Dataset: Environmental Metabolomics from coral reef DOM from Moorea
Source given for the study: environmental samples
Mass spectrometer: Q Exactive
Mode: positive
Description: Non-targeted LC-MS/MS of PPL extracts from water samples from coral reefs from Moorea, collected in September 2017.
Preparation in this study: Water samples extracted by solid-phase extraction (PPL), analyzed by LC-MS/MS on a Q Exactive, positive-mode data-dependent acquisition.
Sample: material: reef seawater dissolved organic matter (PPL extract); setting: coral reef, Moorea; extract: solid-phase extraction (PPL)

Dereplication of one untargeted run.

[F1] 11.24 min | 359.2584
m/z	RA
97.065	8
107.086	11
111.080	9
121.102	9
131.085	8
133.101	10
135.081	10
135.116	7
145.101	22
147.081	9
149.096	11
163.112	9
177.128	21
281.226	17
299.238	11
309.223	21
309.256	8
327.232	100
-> Composition C23H35O3+; not identified further. (p = 0.98).
Peaks:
97.065 C6H9O+
107.086 C8H11+
111.080 C7H11O+
121.102 C9H13+
131.085 C10H11+
133.101 C10H13+
135.081 C9H11O+
135.116 C10H15+
145.101 C11H13+
147.081 C10H11O+
149.096 C10H13O+
163.112 C11H15O+
177.128 C12H17O+
281.226 C21H29+ loss of C2H6O3
299.238 C21H31O+ loss of C2H4O2
309.223 C22H29O+ loss of CH6O2
327.232 C22H31O2+ loss of CH4O

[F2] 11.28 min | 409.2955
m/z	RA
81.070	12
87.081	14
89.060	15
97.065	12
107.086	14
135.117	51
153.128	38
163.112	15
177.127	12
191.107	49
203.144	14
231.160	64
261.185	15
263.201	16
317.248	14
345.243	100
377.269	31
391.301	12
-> C24H41O5+; most likely C24H40O5 as [M+H]+. No structure assigned. (p = 0.90).
Peaks:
81.070 C6H9+
87.081 C5H11O+
97.065 C6H9O+
107.086 C8H11+
135.117 C10H15+
153.128 C10H17O+
163.112 C11H15O+
177.127 C12H17O+
191.107 C12H15O2+
203.144 C14H19O+
231.160 C12H23O4+
261.185 C17H25O2+
263.201 C17H27O2+
317.248 C21H33O2+ loss of C3H8O3
345.243 C22H33O3+ loss of C2H8O2
377.269 C23H37O4+ loss of CH4O

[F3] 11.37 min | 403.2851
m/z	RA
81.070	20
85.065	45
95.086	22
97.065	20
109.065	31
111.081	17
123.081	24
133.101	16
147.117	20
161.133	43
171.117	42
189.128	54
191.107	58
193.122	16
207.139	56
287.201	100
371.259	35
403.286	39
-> Composition C25H39O4+; not identified further. (p = 0.93).
Peaks:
81.070 C6H9+
85.065 C5H9O+
95.086 C7H11+
97.065 C6H9O+
109.065 C7H9O+
111.081 C7H11O+
123.081 C8H11O+
133.101 C10H13+
147.117 C11H15+
161.133 C12H17+
171.117 C13H15+
189.128 C13H17O+
191.107 C12H15O2+
193.122 C12H17O2+
207.139 C13H19O2+
287.201 C19H27O2+
371.259 C24H35O3+ loss of CH4O
403.286 precursor

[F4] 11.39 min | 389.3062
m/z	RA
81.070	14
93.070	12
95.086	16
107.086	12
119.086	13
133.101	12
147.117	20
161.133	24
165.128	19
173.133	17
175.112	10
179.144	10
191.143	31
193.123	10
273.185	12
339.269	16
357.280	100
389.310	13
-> Composition C25H41O3+; not identified further. (p = 1.00).
Peaks:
81.070 C6H9+
93.070 C7H9+
95.086 C7H11+
107.086 C8H11+
119.086 C9H11+
133.101 C10H13+
147.117 C11H15+
161.133 C12H17+
165.128 C11H17O+
173.133 C13H17+
175.112 C12H15O+
179.144 C12H19O+
191.143 C13H19O+
193.123 C12H17O2+
273.185 C18H25O2+
339.269 C24H35O+ loss of CH6O2
357.280 C24H37O2+ loss of CH4O
389.310 precursor

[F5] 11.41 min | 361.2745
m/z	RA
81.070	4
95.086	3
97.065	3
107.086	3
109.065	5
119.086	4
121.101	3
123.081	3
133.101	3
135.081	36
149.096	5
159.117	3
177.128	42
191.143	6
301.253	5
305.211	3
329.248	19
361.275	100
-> Composition C23H37O3+; not identified further. Likely class: Fatty Acyls. (p = 1.00).
Peaks:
81.070 C6H9+
95.086 C7H11+
97.065 C6H9O+
107.086 C8H11+
109.065 C7H9O+
119.086 C9H11+
121.101 C9H13+
123.081 C8H11O+
133.101 C10H13+
135.081 C9H11O+
149.096 C10H13O+
159.117 C12H15+
177.128 C12H17O+
191.143 C13H19O+
301.253 C21H33O+ loss of C2H4O2
305.211 C19H29O3+ loss of C4H8
329.248 C22H33O2+ loss of CH4O
361.275 precursor

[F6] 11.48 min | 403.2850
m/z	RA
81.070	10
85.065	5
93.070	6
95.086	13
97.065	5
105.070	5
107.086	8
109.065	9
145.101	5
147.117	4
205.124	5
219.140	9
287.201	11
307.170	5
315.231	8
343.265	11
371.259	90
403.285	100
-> Composition C25H39O4+; not identified further. (p = 1.00).
Peaks:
81.070 C6H9+
85.065 C5H9O+
93.070 C7H9+
95.086 C7H11+
97.065 C6H9O+
105.070 C8H9+
107.086 C8H11+
109.065 C7H9O+
145.101 C11H13+
147.117 C11H15+
287.201 C19H27O2+
315.231 C21H31O2+ loss of C4H8O2
371.259 C24H35O3+ loss of CH4O
403.285 precursor

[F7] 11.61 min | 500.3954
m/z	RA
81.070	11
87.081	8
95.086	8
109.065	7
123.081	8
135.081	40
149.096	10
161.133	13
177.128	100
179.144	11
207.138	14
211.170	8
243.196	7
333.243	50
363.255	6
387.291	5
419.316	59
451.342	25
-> C28H54NO6+; most likely C28H50O6 as [M+NH4]+. No structure assigned. (p = 0.90).
Peaks:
81.070 C6H9+
87.081 C5H11O+
95.086 C7H11+
109.065 C7H9O+
123.081 C8H11O+
135.081 C9H11O+
149.096 C10H13O+
161.133 C12H17+
177.128 C12H17O+
179.144 C12H19O+
207.138 C13H19O2+
211.170 C13H23O2+
243.196 C14H27O3+
419.316 C26H43O4+ loss of C2H11NO2
451.342 C27H47O5+ loss of CH7NO

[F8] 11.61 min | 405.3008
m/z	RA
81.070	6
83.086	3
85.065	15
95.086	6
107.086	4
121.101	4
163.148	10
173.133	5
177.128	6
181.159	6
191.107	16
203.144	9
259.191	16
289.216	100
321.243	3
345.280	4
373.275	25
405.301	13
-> Composition C25H41O4+; not identified further. (p = 0.97).
Peaks:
81.070 C6H9+
85.065 C5H9O+
95.086 C7H11+
107.086 C8H11+
163.148 C12H19+
173.133 C13H17+
177.128 C12H17O+
181.159 C12H21O+
191.107 C12H15O2+
203.144 C14H19O+
259.191 C14H27O4+
289.216 C19H29O2+
373.275 C24H37O3+ loss of CH4O
405.301 precursor
